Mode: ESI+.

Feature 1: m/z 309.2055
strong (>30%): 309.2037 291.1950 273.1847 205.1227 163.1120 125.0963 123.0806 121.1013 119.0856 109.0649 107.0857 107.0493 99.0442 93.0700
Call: No annotation. RT = 3.2 min

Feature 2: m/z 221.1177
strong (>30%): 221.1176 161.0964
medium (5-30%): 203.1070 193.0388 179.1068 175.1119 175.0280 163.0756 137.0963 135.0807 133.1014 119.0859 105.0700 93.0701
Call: Ion formula C13H17O3+; adduct and structure open. RT = 3.2 min.
Peak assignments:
93.0701 C7H9+
105.0700 C8H9+
119.0859 C9H11+
137.0963 C9H13O+
161.0964 C11H13O+
163.0756 C10H11O2+
175.1119 C12H15O+
179.1068 C11H15O2+
203.1070 C13H15O2+
221.1176 C13H17O3+ (precursor)

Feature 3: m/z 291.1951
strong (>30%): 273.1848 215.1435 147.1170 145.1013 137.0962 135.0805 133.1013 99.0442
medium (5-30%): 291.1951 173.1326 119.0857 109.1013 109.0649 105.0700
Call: Ion formula C18H27O3+; adduct and structure open. RT = 3.1 min.
Peak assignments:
99.0442 C5H7O2+
105.0700 C8H9+
109.0649 C7H9O+
109.1013 C8H13+
119.0857 C9H11+
137.0962 C9H13O+
145.1013 C11H13+
147.1170 C11H15+
173.1326 C13H17+
215.1435 C15H19O+
273.1848 C18H25O2+
291.1951 C18H27O3+ (precursor)

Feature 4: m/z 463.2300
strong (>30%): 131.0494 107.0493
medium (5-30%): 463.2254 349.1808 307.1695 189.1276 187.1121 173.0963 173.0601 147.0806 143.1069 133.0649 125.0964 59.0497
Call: C25H34O8, [M+H]+: 2-[1,7-bis(4-hydroxyphenyl)heptan-3-yloxy]-6-(hydroxymethyl)oxane-3,4,5-triol or an isomer (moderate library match). OCC1OC(OC(CCCCc2ccc(O)cc2)CCc2ccc(O)cc2)C(O)C(O)C1O. RT = 3.3 min.
Peak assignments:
107.0493 C7H7O+
131.0494 C9H7O+
133.0649 C9H9O+
147.0806 C10H11O+
173.0601 C11H9O2+
173.0963 C12H13O+
187.1121 C13H15O+
189.1276 C13H17O+
349.1808 C23H25O3+

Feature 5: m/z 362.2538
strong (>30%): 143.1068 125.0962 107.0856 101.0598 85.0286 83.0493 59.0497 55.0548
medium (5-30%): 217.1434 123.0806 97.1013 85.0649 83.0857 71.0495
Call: Ion C18H36NO6+, likely [M+NH4]+ of C18H32O6; structure open. RT = 3.3 min.
Peak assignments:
55.0548 C4H7+
59.0497 C3H7O+
71.0495 C4H7O+
83.0493 C5H7O+
83.0857 C6H11+
85.0286 C4H5O2+
85.0649 C5H9O+
97.1013 C7H13+
101.0598 C5H9O2+
107.0856 C8H11+
143.1068 C8H15O2+
217.1434 C11H21O4+

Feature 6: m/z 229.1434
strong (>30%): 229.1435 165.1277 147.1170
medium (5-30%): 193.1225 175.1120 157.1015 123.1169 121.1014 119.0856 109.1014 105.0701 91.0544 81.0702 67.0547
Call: Level 3: C12H20O4 | [M+H]+ | FA 12:2;O2 or isomer. RT = 3.5 min.
Peak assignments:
67.0547 C5H7+
81.0702 C6H9+
91.0544 C7H7+
105.0701 C8H9+
109.1014 C8H13+
119.0856 C9H11+
123.1169 C9H15+
147.1170 C11H15+
157.1015 C12H13+
165.1277 C11H17O+
175.1120 C12H15O+
193.1225 C12H17O2+
229.1435 C12H21O4+ (precursor)

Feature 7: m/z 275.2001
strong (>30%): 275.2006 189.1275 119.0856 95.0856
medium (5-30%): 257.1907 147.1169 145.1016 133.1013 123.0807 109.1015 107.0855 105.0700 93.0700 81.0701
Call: Ion formula C18H27O2+; adduct and structure open. RT = 3.3 min.
Peak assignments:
81.0701 C6H9+
93.0700 C7H9+
95.0856 C7H11+
105.0700 C8H9+
107.0855 C8H11+
109.1015 C8H13+
119.0856 C9H11+
145.1016 C11H13+
147.1169 C11H15+
189.1275 C13H17O+
257.1907 C18H25O+
275.2006 C18H27O2+ (precursor)

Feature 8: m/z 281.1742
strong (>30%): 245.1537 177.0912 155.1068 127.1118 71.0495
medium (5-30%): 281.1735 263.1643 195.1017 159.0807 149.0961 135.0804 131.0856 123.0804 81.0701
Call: Ion formula C16H25O4+; adduct and structure open. RT = 3.4 min.
Peak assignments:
71.0495 C4H7O+
81.0701 C6H9+
127.1118 C8H15O+
131.0856 C10H11+
149.0961 C10H13O+
155.1068 C9H15O2+
177.0912 C11H13O2+
195.1017 C11H15O3+
245.1537 C16H21O2+
263.1643 C16H23O3+
281.1735 C16H25O4+ (precursor)

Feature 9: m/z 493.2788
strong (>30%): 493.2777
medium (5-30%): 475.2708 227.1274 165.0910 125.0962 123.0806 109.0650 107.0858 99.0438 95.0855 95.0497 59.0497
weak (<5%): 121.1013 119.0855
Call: Best ion formula, uncertain: C27H41O8+. This ion alone may not settle the call. RT = 3.3 min.
Peak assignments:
59.0497 C3H7O+
95.0497 C6H7O+
95.0855 C7H11+
99.0438 C5H7O2+
107.0858 C8H11+
109.0650 C7H9O+
119.0855 C9H11+
165.0910 C10H13O2+
227.1274 C12H19O4+
475.2708 C27H39O7+
493.2777 C27H41O8+ (precursor)

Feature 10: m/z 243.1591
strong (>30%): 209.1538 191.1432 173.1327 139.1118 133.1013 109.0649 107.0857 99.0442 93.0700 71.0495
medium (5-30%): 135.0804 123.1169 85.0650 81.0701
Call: Ion C13H23O4+, likely [M+H]+ of C13H22O4; structure open. RT = 3.3 min.
Peak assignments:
71.0495 C4H7O+
81.0701 C6H9+
85.0650 C5H9O+
93.0700 C7H9+
99.0442 C5H7O2+
107.0857 C8H11+
109.0649 C7H9O+
123.1169 C9H15+
139.1118 C9H15O+

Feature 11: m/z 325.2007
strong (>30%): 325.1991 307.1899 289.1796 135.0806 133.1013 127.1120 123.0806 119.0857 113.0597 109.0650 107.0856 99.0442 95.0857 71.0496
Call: No annotation. RT = 3.3 min

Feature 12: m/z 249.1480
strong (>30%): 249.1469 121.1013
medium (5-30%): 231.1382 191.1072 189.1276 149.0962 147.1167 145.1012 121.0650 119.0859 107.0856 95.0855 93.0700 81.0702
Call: No annotation. RT = 3.3 min

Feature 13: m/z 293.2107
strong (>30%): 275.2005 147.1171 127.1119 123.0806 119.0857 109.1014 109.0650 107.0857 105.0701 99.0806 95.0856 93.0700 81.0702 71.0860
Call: Ion formula C18H29O3+; adduct and structure open. RT = 3.5 min.
Peak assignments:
71.0860 C5H11+
81.0702 C6H9+
93.0700 C7H9+
95.0856 C7H11+
99.0806 C6H11O+
105.0701 C8H9+
107.0857 C8H11+
109.0650 C7H9O+
109.1014 C8H13+
119.0857 C9H11+
127.1119 C8H15O+
147.1171 C11H15+
275.2005 C18H27O2+

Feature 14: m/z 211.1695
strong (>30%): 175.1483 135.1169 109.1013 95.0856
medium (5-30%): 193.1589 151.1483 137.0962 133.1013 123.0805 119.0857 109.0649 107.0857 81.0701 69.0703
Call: Ion formula C13H23O2+; adduct and structure open. RT = 3.2 min.
Peak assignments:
69.0703 C5H9+
81.0701 C6H9+
95.0856 C7H11+
107.0857 C8H11+
109.0649 C7H9O+
109.1013 C8H13+
135.1169 C10H15+
137.0962 C9H13O+
151.1483 C11H19+
175.1483 C13H19+
193.1589 C13H21O+

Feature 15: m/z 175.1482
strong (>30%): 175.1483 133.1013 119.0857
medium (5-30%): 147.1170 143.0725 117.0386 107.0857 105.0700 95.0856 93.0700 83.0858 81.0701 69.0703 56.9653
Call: Ion formula C13H19+; adduct and structure open. RT = 3.5 min.
Peak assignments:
69.0703 C5H9+
81.0701 C6H9+
83.0858 C6H11+
93.0700 C7H9+
95.0856 C7H11+
105.0700 C8H9+
107.0857 C8H11+
119.0857 C9H11+
147.1170 C11H15+
175.1483 C13H19+ (precursor)

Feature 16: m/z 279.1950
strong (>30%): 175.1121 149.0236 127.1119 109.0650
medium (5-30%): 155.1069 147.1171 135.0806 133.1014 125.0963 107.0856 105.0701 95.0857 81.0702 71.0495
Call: Ion formula C17H27O3+; adduct and structure open. RT = 3.2 min.
Peak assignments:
71.0495 C4H7O+
81.0702 C6H9+
95.0857 C7H11+
105.0701 C8H9+
107.0856 C8H11+
109.0650 C7H9O+
127.1119 C8H15O+
147.1171 C11H15+
155.1069 C9H15O2+
175.1121 C12H15O+

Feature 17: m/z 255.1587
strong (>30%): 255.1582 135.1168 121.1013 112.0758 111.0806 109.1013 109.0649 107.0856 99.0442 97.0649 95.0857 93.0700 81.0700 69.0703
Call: Ion formula C14H23O4+; adduct and structure open. RT = 3.3 min.
Peak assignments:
69.0703 C5H9+
81.0700 C6H9+
93.0700 C7H9+
95.0857 C7H11+
97.0649 C6H9O+
99.0442 C5H7O2+
107.0856 C8H11+
109.0649 C7H9O+
109.1013 C8H13+
111.0806 C7H11O+
135.1168 C10H15+
255.1582 C14H23O4+ (precursor)

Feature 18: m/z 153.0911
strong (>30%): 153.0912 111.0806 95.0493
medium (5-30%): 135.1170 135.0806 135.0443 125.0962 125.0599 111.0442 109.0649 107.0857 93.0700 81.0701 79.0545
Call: Ion formula C9H13O2+; adduct and structure open. RT = 3.2 min.
Peak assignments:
79.0545 C6H7+
81.0701 C6H9+
93.0700 C7H9+
95.0493 C6H7O+
107.0857 C8H11+
109.0649 C7H9O+
111.0442 C6H7O2+
111.0806 C7H11O+
125.0599 C7H9O2+
153.0912 C9H13O2+ (precursor)

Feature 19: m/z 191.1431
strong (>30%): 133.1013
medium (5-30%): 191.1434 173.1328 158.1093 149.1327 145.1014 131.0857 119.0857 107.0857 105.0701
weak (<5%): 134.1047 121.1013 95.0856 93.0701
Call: Ion formula C13H19O+; adduct and structure open. RT = 3.3 min.
Peak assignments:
105.0701 C8H9+
107.0857 C8H11+
119.0857 C9H11+
131.0857 C10H11+
145.1014 C11H13+
149.1327 C11H17+
173.1328 C13H17+
191.1434 C13H19O+ (precursor)

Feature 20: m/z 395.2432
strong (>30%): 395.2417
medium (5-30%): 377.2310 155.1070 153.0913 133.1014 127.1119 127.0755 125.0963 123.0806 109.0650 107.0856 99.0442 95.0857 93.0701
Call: Best ion formula, uncertain: C22H35O6+. RT = 3.2 min.
Peak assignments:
93.0701 C7H9+
95.0857 C7H11+
99.0442 C5H7O2+
107.0856 C8H11+
109.0650 C7H9O+
127.0755 C7H11O2+
127.1119 C8H15O+
153.0913 C9H13O2+
155.1070 C9H15O2+
377.2310 C22H33O5+
395.2417 C22H35O6+ (precursor)

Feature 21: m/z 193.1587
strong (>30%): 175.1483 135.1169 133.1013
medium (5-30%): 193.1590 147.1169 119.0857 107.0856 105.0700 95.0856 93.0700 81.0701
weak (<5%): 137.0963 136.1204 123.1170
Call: Ion C13H21O+, likely [M+H]+ of C13H20O; structure open. RT = 3.5 min.
Peak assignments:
81.0701 C6H9+
93.0700 C7H9+
95.0856 C7H11+
105.0700 C8H9+
107.0856 C8H11+
119.0857 C9H11+
123.1170 C9H15+
135.1169 C10H15+
137.0963 C9H13O+
147.1169 C11H15+
175.1483 C13H19+
193.1590 C13H21O+ (precursor)
Candidates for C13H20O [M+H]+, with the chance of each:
Ionone, CC(=O)C=CC1C(C)=CCCC1(C)C (0.10)
1-(3-methyl-6-prop-1-en-2-ylcyclohex-2-en-1-yl)propan-2-one, C=C(C)C1CCC(C)=CC1CC(C)=O (0.05)
pseudoionone, CC(=O)C=CC=C(C)CCC=C(C)C (0.04)
not listed (0.81)

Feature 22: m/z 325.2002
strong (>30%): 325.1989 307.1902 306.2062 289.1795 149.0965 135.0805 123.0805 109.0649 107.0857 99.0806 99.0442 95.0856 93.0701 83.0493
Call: Ion C18H29O5+, likely [M+H]+ of C18H28O5; structure open. RT = 3.5 min.
Peak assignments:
83.0493 C5H7O+
93.0701 C7H9+
95.0856 C7H11+
99.0442 C5H7O2+
99.0806 C6H11O+
107.0857 C8H11+
109.0649 C7H9O+
149.0965 C10H13O+
289.1795 C18H25O3+
307.1902 C18H27O4+
325.1989 C18H29O5+ (precursor)

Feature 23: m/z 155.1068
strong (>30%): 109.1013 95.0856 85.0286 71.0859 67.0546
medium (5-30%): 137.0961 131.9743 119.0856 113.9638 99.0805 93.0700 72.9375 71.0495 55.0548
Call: Ion formula C9H15O2+; adduct and structure open. RT = 3.4 min.
Peak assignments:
55.0548 C4H7+
67.0546 C5H7+
71.0495 C4H7O+
71.0859 C5H11+
85.0286 C4H5O2+
93.0700 C7H9+
95.0856 C7H11+
99.0805 C6H11O+
109.1013 C8H13+
119.0856 C9H11+
137.0961 C9H13O+

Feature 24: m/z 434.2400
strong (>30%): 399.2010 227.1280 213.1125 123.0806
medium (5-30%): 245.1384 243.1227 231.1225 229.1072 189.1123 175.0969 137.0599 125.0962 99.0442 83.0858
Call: Ion C20H36NO9+, likely [M+NH4]+ of C20H32O9; structure open. RT = 3.5 min.
Peak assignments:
83.0858 C6H11+
99.0442 C5H7O2+
137.0599 C8H9O2+
175.0969 C8H15O4+
189.1123 C9H17O4+
213.1125 C11H17O4+
227.1280 C12H19O4+
229.1072 C11H17O5+
231.1225 C11H19O5+
243.1227 C12H19O5+
245.1384 C12H21O5+
399.2010 C20H31O8+

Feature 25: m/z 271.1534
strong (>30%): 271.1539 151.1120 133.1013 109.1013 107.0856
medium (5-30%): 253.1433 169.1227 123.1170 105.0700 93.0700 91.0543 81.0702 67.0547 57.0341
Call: Ion formula C14H23O5+; adduct and structure open. RT = 3.2 min.
Peak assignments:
57.0341 C3H5O+
67.0547 C5H7+
81.0702 C6H9+
91.0543 C7H7+
93.0700 C7H9+
105.0700 C8H9+
107.0856 C8H11+
109.1013 C8H13+
123.1170 C9H15+
151.1120 C10H15O+
169.1227 C10H17O2+
253.1433 C14H21O4+
271.1539 C14H23O5+ (precursor)

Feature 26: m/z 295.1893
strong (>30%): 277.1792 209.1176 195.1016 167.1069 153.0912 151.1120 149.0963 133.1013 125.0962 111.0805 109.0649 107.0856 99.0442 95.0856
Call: Ion formula C17H27O4+; adduct and structure open. RT = 3.2 min.
Peak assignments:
95.0856 C7H11+
99.0442 C5H7O2+
107.0856 C8H11+
109.0649 C7H9O+
111.0805 C7H11O+
149.0963 C10H13O+
151.1120 C10H15O+
153.0912 C9H13O2+
167.1069 C10H15O2+
195.1016 C11H15O3+
209.1176 C12H17O3+
277.1792 C17H25O3+

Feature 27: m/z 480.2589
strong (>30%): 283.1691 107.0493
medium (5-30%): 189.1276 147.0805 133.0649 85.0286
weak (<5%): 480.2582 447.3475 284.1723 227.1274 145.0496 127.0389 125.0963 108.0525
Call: C25H34O8, seen as [M+NH4]+. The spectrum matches 2-[1,7-bis(4-hydroxyphenyl)heptan-3-yloxy]-6-(hydroxymethyl)oxane-3,4,5-triol, OCC1OC(OC(CCCCc2ccc(O)cc2)CCc2ccc(O)cc2)C(O)C(O)C1O (MSI level 2). A positional isomer or stereoisomer could give the same spectrum. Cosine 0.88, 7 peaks. RT = 3.3 min.
Peak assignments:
85.0286 C4H5O2+
107.0493 C7H7O+
133.0649 C9H9O+
147.0805 C10H11O+
189.1276 C13H17O+
283.1691 C19H23O2+
480.2582 C25H38NO8+ (precursor)

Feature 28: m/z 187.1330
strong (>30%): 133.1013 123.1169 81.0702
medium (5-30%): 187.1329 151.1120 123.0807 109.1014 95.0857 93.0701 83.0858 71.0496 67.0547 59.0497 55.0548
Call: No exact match. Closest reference: 3-hydroxy-8-undecenoic acid, CCC=CCCCCC(O)CC(=O)O ([M+H]+ 201.1485), shifted by -14.0157 (-CH2). (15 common, 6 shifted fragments) Ion C10H19O3+, neutral C10H18O3. The scaffold is a hypothesis. RT = 3.2 min.
Peak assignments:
55.0548 C4H7+
59.0497 C3H7O+
67.0547 C5H7+
71.0496 C4H7O+
81.0702 C6H9+
83.0858 C6H11+
93.0701 C7H9+
95.0857 C7H11+
109.1014 C8H13+
123.1169 C9H15+
151.1120 C10H15O+
187.1329 C10H19O3+ (precursor)

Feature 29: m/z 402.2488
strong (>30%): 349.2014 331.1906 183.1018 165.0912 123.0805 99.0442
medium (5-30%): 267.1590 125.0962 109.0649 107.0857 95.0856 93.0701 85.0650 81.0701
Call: Ion C20H36NO7+, likely [M+NH4]+ of C20H32O7; structure open. RT = 3.3 min.
Peak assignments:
81.0701 C6H9+
85.0650 C5H9O+
93.0701 C7H9+
95.0856 C7H11+
99.0442 C5H7O2+
107.0857 C8H11+
109.0649 C7H9O+
165.0912 C10H13O2+
183.1018 C10H15O3+
267.1590 C15H23O4+
331.1906 C20H27O4+
349.2014 C20H29O5+

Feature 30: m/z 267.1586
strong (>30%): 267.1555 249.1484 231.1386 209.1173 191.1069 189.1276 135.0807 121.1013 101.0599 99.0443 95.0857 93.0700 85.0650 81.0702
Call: Unknown. RT = 3.3 min

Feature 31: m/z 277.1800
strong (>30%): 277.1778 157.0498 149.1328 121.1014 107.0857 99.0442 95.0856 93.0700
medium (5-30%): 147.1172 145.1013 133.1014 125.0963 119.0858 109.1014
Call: Not annotated. RT = 3.5 min

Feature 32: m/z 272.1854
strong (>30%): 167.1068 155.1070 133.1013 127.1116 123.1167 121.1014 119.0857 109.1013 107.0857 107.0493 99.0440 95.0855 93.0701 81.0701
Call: Ion formula C14H26NO4+; adduct and structure open. RT = 3.4 min.
Peak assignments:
81.0701 C6H9+
93.0701 C7H9+
95.0855 C7H11+
99.0440 C5H7O2+
107.0493 C7H7O+
107.0857 C8H11+
109.1013 C8H13+
119.0857 C9H11+
123.1167 C9H15+
127.1116 C8H15O+
155.1070 C9H15O2+
167.1068 C10H15O2+

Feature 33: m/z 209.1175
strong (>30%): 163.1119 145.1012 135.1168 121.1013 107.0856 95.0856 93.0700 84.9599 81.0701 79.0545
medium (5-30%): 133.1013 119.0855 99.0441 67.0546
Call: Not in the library, but it fragments like Dihydroactinidiolide (CC1(C)CCCC2(C)OC(=O)C=C12) offset by +27.9949 = +CO. (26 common, 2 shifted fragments) Formula C12H16O3, [M+H]+. The link is tentative. Possibly an in-source product of scan 30. RT = 3.4 min.
Peak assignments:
67.0546 C5H7+
79.0545 C6H7+
81.0701 C6H9+
93.0700 C7H9+
95.0856 C7H11+
107.0856 C8H11+
119.0855 C9H11+
135.1168 C10H15+
145.1012 C11H13+
163.1119 C11H15O+

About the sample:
Organism: Homo sapiens
Acquired on: Q Exactive
Clinical group: healthy
Material: vagina
Method: C18 positive ESI, Q Exactive
Extract: ethanol-water (9:1)
Data set: Amerindians UrbanizationGradient
Accession: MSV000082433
